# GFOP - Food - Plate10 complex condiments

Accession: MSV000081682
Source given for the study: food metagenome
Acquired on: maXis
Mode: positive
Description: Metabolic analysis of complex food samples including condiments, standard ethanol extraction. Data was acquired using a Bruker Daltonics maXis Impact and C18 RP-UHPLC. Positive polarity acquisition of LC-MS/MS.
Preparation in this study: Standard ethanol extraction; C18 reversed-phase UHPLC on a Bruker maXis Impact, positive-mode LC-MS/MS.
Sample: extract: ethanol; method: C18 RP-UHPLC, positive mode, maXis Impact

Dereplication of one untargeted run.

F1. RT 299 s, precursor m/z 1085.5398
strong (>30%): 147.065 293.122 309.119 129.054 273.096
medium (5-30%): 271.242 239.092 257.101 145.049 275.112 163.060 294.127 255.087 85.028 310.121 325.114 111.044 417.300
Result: C50H84O25, seen as [M+H]+. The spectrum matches Capsianoside ii, C=CC(C)(CCC=C(C)CCC=C(C)CCC=C(C)COC1OC(C)C(O)C(OC2OC(COC3OC(C)C(O)C(O)C3O)C(O)C(O)C2O)C1O)OC1OC(CO)C(O)C(O)C1OC1OC(CO)C(O)C(O)C1O (MSI level 2). Stereochemistry is not determined.
Assigned peaks: 417.300 = C26H41O4+; 293.122 = C12H21O8+; 275.112 = C12H19O7+; 273.096 = C12H17O7+; 271.242 = C20H31+; 257.101 = C12H17O6+; 255.087 = C12H15O6+; 163.060 = C6H11O5+; 147.065 = C6H11O4+; 145.049 = C6H9O4+; 129.054 = C6H9O3+; 111.044 = C6H7O2+; 85.028 = C4H5O2+

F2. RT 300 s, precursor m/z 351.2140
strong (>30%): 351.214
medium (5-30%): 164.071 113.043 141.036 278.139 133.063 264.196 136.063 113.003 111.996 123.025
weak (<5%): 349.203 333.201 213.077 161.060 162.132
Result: No confident match or formula.

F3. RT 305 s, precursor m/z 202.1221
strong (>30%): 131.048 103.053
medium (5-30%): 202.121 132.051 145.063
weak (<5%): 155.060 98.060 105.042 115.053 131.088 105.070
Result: Ion formula C13H16NO+; adduct and structure open. Likely class: Cinnamic acids and derivatives.
Assigned peaks: 202.121 = C13H16NO+ precursor; 131.048 = C9H7O+; 103.053 = C8H7+

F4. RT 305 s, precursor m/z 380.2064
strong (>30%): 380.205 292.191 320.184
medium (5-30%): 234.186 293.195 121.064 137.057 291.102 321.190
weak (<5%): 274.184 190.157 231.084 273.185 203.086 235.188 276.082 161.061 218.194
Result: Ion formula C20H30NO6+; adduct and structure open.
Assigned peaks: 380.205 = C20H30NO6+ precursor; 320.184 = C18H26NO4+; 292.191 = C17H26NO3+; 273.185 = C18H25O2+; 121.064 = C8H9O+

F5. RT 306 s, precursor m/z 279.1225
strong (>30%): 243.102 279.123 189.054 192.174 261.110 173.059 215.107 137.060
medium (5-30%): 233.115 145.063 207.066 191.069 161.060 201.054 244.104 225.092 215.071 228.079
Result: Likely formula C15H18O5 ([M+H]+, ion C15H19O5+).
Assigned peaks: 279.123 = C15H19O5+ precursor; 243.102 = C15H15O3+; 215.107 = C14H15O2+; 201.054 = C12H9O3+; 189.054 = C11H9O3+; 173.059 = C11H9O2+; 161.060 = C10H9O2+; 137.060 = C8H9O2+

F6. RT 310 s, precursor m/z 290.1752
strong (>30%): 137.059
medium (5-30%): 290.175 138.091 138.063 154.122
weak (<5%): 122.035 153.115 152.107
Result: Ion formula C17H24NO3+; adduct and structure open. Likely class: Phenols.
Assigned peaks: 290.175 = C17H24NO3+ precursor; 154.122 = C9H16NO+; 138.091 = C8H12NO+; 137.059 = C8H9O2+

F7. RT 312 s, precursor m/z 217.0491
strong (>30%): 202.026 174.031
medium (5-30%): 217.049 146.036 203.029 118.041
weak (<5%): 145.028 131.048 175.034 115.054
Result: C12H8O4, seen as [M+H]+. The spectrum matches Bergapten, COc1c2ccoc2cc2oc(=O)ccc12 (MSI level 2). Ambiguous: Isobergaptene (COc1cc2occc2c2oc(=O)ccc12) fits too.
Assigned peaks: 217.049 = C12H9O4+ precursor; 202.026 = C11H6O4+•; 174.031 = C10H6O3+•; 131.048 = C9H7O+; 115.054 = C9H7+

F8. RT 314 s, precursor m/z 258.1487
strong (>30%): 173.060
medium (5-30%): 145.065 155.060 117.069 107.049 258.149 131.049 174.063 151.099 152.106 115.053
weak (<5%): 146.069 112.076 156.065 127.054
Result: Ion formula C16H20NO2+; adduct and structure open.
Assigned peaks: 258.149 = C16H20NO2+ precursor; 173.060 = C11H9O2+; 152.106 = C9H14NO+; 145.065 = C10H9O+; 131.049 = C9H7O+; 117.069 = C9H9+; 115.053 = C9H7+; 107.049 = C7H7O+

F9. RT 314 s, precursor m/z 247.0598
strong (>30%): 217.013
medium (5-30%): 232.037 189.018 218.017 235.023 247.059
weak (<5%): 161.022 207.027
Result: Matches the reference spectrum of Isopimpinellin. Formula C13H10O5, ion [M+H]+, structure COc1c2ccoc2c(OC)c2oc(=O)ccc12. Compound class: Phenylpropanoids and polyketides > Coumarins and derivatives.
Assigned peaks: 247.059 = C13H11O5+ precursor; 232.037 = C12H8O5+•; 161.022 = C9H5O3+

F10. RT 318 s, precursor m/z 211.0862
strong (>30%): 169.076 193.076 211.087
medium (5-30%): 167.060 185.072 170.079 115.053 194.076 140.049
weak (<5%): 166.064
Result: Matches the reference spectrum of 1-acetyl beta carboline. Formula C13H10N2O, ion [M+H]+, structure c1cccc2[nH]c3c(C(C)=O)nccc3c12. Compound class: Alkaloids and derivatives > Harmala alkaloids.
Assigned peaks: 211.087 = C13H11N2O+ precursor; 193.076 = C13H9N2+; 169.076 = C11H9N2+; 167.060 = C11H7N2+

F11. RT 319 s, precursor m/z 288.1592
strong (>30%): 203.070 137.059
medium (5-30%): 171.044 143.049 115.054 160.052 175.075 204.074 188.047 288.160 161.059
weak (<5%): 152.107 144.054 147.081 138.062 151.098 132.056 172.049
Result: Ion formula C17H22NO3+; adduct and structure open. Likely class: Phenols.
Assigned peaks: 288.160 = C17H22NO3+ precursor; 203.070 = C12H11O3+; 175.075 = C11H11O2+; 171.044 = C11H7O2+; 161.059 = C10H9O2+; 160.052 = C10H8O2+•; 152.107 = C9H14NO+; 143.049 = C10H7O+; 137.059 = C8H9O2+; 115.054 = C9H7+

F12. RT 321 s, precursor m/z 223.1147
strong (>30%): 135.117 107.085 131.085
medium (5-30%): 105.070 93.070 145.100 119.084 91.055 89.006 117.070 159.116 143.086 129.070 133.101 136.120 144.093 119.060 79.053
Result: Ion formula C13H19OS+; adduct and structure open.
Assigned peaks: 159.116 = C12H15+; 145.100 = C11H13+; 135.117 = C10H15+; 133.101 = C10H13+; 131.085 = C10H11+; 129.070 = C10H9+; 119.084 = C9H11+; 117.070 = C9H9+; 107.085 = C8H11+; 105.070 = C8H9+; 93.070 = C7H9+; 89.006 = C3H5OS+; 79.053 = C6H7+
Candidates for C13H18OS [M+H]+, with the chance of each: 3-sulfanyl-1-(2,3,5,6-tetramethylphenyl)propan-1-one, Cc1cc(C)c(C)c(C(=O)CCS)c1C (0.26); not listed (0.74)

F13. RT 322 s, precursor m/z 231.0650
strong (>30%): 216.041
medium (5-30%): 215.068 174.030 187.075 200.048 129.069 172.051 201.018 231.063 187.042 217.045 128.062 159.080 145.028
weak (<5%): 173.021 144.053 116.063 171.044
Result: Ion formula C13H11O4+; adduct and structure open.
Assigned peaks: 231.063 = C13H11O4+ precursor; 216.041 = C12H8O4+•; 187.075 = C12H11O2+; 174.030 = C10H6O3+•; 159.080 = C11H11O+; 145.028 = C9H5O2+; 129.069 = C10H9+

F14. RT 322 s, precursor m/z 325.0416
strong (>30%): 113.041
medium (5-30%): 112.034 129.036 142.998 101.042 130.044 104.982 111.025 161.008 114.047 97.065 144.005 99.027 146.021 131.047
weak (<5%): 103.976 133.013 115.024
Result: Unassigned.

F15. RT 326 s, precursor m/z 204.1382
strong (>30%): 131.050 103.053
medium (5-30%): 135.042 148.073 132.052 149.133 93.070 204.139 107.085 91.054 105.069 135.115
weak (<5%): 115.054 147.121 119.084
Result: Ion formula C13H18NO+; adduct and structure open. Likely class: Cinnamic acids and derivatives.
Assigned peaks: 204.139 = C13H18NO+ precursor; 131.050 = C9H7O+; 119.084 = C9H11+; 115.054 = C9H7+; 107.085 = C8H11+; 105.069 = C8H9+; 103.053 = C8H7+; 93.070 = C7H9+; 91.054 = C7H7+

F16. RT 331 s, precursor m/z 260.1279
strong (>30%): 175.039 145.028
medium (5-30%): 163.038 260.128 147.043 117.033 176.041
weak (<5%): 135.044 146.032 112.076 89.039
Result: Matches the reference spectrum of Ilepcimide. Formula C15H17NO3, ion [M+H]+, structure O=C(C=Cc1ccc2c(c1)OCO2)N1CCCCC1. Compound class: Phenylpropanoids and polyketides > Cinnamic acids and derivatives.
Assigned peaks: 260.128 = C15H18NO3+ precursor; 175.039 = C10H7O3+; 163.038 = C9H7O3+ caffeoyl acylium; 147.043 = C9H7O2+ coumaroyl acylium; 145.028 = C9H5O2+; 135.044 = C8H7O2+; 117.033 = C8H5O+; 112.076 = C6H10NO+; 89.039 = C7H5+

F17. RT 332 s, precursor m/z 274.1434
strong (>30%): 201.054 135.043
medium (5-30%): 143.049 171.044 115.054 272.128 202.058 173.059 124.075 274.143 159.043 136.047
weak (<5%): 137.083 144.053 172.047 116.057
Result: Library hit: Piperlonguminine; C16H19NO3; [M+H]+; CC(C)CNC(=O)C=CC=Cc1ccc2c(c1)OCO2.
Assigned peaks: 274.143 = C16H20NO3+ precursor; 201.054 = C12H9O3+; 173.059 = C11H9O2+; 171.044 = C11H7O2+; 159.043 = C10H7O2+; 143.049 = C10H7O+; 135.043 = C8H7O2+; 115.054 = C9H7+

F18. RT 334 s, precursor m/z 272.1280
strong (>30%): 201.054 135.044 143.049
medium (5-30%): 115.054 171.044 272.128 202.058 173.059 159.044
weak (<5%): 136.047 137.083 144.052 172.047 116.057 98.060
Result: C16H17NO3, seen as [M+H]+. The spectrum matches Piperyline, C1CCCN1C(=O)C=CC=Cc1ccc2c(c1)OCO2 (MSI level 2).
Assigned peaks: 272.128 = C16H18NO3+ precursor; 201.054 = C12H9O3+; 173.059 = C11H9O2+; 171.044 = C11H7O2+; 159.044 = C10H7O2+; 143.049 = C10H7O+; 135.044 = C8H7O2+; 115.054 = C9H7+; 98.060 = C5H8NO+

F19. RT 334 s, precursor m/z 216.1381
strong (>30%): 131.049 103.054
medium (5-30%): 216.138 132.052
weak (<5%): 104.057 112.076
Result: Ion formula C14H18NO+; adduct and structure open. Likely class: Cinnamic acids and derivatives.
Assigned peaks: 216.138 = C14H18NO+ precursor; 131.049 = C9H7O+; 103.054 = C8H7+

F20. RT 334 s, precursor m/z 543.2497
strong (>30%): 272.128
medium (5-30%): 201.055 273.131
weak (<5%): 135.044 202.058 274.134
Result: Ion formula C32H35N2O6+; adduct and structure open. Likely class: Benzodioxoles.
Assigned peaks: 272.128 = C16H18NO3+; 201.055 = C12H9O3+

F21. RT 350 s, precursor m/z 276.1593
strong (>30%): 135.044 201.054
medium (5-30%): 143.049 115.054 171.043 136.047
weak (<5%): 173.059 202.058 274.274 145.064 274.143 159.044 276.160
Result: Ion formula C16H22NO3+; adduct and structure open. Likely class: Benzodioxoles.
Assigned peaks: 276.160 = C16H22NO3+ precursor; 173.059 = C11H9O2+; 143.049 = C10H7O+; 135.044 = C8H7O2+; 115.054 = C9H7+

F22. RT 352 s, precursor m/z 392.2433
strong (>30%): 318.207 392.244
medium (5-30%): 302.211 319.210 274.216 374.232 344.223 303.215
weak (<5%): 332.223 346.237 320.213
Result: Ion formula probably C22H34NO5+.
Assigned peaks: 392.244 = C22H34NO5+ precursor; 374.232 = C22H32NO4+; 332.223 = C20H30NO3+; 318.207 = C19H28NO3+; 302.211 = C19H28NO2+; 274.216 = C18H28NO+

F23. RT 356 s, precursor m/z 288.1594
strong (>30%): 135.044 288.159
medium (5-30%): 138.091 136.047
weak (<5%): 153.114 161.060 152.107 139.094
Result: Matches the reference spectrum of Piperanine. Formula C17H21NO3, ion [M+H]+, structure O=C(C=CCCc1ccc2c(c1)OCO2)N1CCCCC1. Compound class: Organoheterocyclic compounds / Benzodioxoles.
Assigned peaks: 288.159 = C17H22NO3+ precursor; 161.060 = C10H9O2+; 152.107 = C9H14NO+; 138.091 = C8H12NO+; 135.044 = C8H7O2+ methylenedioxybenzyl or methoxybenzoyl

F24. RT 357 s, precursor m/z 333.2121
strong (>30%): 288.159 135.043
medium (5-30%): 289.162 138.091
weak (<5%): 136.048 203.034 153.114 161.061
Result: Unassigned.

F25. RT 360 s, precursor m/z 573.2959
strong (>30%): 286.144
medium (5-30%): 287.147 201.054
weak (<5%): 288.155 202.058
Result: Ion formula C34H41N2O6+; adduct and structure open. Likely class: Benzodioxoles.
Assigned peaks: 286.144 = C17H20NO3+; 201.054 = C12H9O3+

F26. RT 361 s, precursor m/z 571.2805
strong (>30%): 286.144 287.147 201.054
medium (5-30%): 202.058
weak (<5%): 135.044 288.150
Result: Ion formula C34H39N2O6+; adduct and structure open. Likely class: Benzodioxoles.
Assigned peaks: 286.144 = C17H20NO3+; 201.054 = C12H9O3+; 135.044 = C8H7O2+

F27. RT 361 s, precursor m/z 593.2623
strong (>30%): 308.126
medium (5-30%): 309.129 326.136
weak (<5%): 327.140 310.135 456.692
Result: Ion formula C34H38N2NaO6+; adduct and structure open.
Assigned peaks: 326.136 = C17H21NNaO4+; 308.126 = C17H19NNaO3+

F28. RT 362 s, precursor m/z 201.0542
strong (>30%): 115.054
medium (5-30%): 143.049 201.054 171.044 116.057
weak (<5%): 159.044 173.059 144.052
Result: Ion formula C12H9O3+; adduct and structure open. Likely class: Benzodioxoles.
Assigned peaks: 201.054 = C12H9O3+ precursor; 171.044 = C11H7O2+; 159.044 = C10H7O2+; 143.049 = C10H7O+; 115.054 = C9H7+

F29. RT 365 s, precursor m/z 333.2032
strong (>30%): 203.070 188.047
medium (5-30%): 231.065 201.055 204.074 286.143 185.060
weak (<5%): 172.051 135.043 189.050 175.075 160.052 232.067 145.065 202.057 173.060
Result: No confident match or formula.
